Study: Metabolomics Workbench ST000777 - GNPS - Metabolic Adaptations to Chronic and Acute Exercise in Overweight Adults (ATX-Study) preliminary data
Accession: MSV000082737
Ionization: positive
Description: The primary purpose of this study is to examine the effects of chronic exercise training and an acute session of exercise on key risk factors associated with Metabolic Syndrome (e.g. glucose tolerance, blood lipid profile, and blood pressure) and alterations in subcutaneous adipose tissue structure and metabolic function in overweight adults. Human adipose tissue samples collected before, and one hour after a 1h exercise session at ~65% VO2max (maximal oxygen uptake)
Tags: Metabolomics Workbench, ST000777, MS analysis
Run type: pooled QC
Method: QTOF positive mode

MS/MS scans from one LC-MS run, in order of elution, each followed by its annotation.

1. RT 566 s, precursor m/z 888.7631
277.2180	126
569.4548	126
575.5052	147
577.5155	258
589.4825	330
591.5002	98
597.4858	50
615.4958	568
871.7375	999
Ion formula C53H103NNaO7+; adduct and structure open. This ion alone may not settle the call.
Fragment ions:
m/z 871.7375 C53H100NaO7+ loss of NH3
m/z 615.4958 C37H68NaO5+
m/z 589.4825 C35H66NaO5+
m/z 577.5155 C35H70NaO4+
m/z 575.5052 C37H67O4+
m/z 277.2180 C18H29O2+

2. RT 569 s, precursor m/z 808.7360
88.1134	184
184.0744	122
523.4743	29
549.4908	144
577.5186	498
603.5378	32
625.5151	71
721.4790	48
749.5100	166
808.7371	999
Formula only (level 4): ion C50H98NO6+; adduct uncertain.
Fragment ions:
m/z 808.7371 precursor
m/z 577.5186 C37H69O4+
m/z 549.4908 C35H65O4+
m/z 523.4743 C33H63O4+
m/z 184.0744 C9H12O4+•

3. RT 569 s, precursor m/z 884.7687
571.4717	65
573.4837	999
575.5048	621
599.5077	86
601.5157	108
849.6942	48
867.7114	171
Level 3: TG 53:5 | C56H98O6 | [M+NH4]+.
Fragment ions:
m/z 599.5077 C39H67O4+
m/z 575.5048 C37H67O4+
m/z 571.4717 C37H63O4+

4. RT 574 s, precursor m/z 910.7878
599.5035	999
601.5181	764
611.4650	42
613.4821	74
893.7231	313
triacylglycerol; TG 55:6; C58H100O6; [M+NH4]+.
Fragment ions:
m/z 613.4821 C39H65O5+
m/z 601.5181 C39H69O4+
m/z 599.5035 C39H67O4+

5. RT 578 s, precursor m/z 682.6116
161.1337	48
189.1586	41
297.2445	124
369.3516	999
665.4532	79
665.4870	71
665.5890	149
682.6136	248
Lipid CE 18:2;O (C45H76O3, [M+NH4]+); chains and positions are not fixed.
Fragment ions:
m/z 682.6136 precursor
m/z 665.5890 C45H77O3+ loss of NH3
m/z 369.3516 C27H45+
m/z 297.2445 C18H33O3+
m/z 161.1337 C12H17+

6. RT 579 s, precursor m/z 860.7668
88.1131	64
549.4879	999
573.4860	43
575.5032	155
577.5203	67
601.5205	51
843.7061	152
Likely formula C54H98O6 ([M+NH4]+, ion C54H102NO6+). Likely class: Glycerolipids.
Fragment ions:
m/z 601.5205 C39H69O4+
m/z 577.5203 C37H69O4+
m/z 575.5032 C37H67O4+
m/z 549.4879 C35H65O4+

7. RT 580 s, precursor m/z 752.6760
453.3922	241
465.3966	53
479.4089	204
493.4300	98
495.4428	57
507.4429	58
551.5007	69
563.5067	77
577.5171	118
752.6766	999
Level 4: C46H90NO6+.
Fragment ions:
m/z 752.6766 precursor
m/z 563.5067 C36H67O4+ loss of C10H23NO2
m/z 507.4429 C32H59O4+
m/z 495.4428 C31H59O4+
m/z 479.4089 C30H55O4+
m/z 465.3966 C29H53O4+

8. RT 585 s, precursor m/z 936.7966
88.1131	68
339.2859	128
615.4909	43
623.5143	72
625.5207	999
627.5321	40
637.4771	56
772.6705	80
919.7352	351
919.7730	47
Lipid: TG 57:7 (C60H102O6, [M+NH4]+). Sum composition; the individual chains are not resolved.
Fragment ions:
m/z 919.7730 C60H103O6+ loss of NH3
m/z 625.5207 C41H69O4+
m/z 88.1131 C5H14N+

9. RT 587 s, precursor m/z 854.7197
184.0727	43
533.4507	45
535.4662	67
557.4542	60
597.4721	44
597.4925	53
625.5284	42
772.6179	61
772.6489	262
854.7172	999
Level 4: C54H96NO6+.
Fragment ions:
m/z 854.7172 precursor
m/z 772.6489 C48H86NO6+ loss of C6H10
m/z 184.0727 C9H12O4+•

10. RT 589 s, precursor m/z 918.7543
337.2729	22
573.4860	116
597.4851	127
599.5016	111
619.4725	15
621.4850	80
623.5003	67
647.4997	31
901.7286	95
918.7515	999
triacylglycerol; TG 56:9; C59H96O6; [M+NH4]+.
Fragment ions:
m/z 918.7515 precursor
m/z 901.7286 C59H97O6+ loss of NH3
m/z 619.4725 C41H63O4+

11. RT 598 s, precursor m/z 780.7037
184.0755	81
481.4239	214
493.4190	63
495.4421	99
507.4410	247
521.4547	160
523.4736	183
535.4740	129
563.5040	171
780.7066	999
The ion is best explained as C48H94NO6+.
Fragment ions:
m/z 780.7066 precursor
m/z 563.5040 C36H67O4+
m/z 535.4740 C34H63O4+
m/z 523.4736 C33H63O4+
m/z 507.4410 C32H59O4+
m/z 495.4421 C31H59O4+
m/z 184.0755 C12H10NO+

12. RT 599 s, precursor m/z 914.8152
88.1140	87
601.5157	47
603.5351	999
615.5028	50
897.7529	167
Likely formula C58H104O6 ([M+NH4]+, ion C58H108NO6+). Likely class: Glycerolipids.
Fragment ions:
m/z 615.5028 C39H67O5+
m/z 603.5351 C39H71O4+
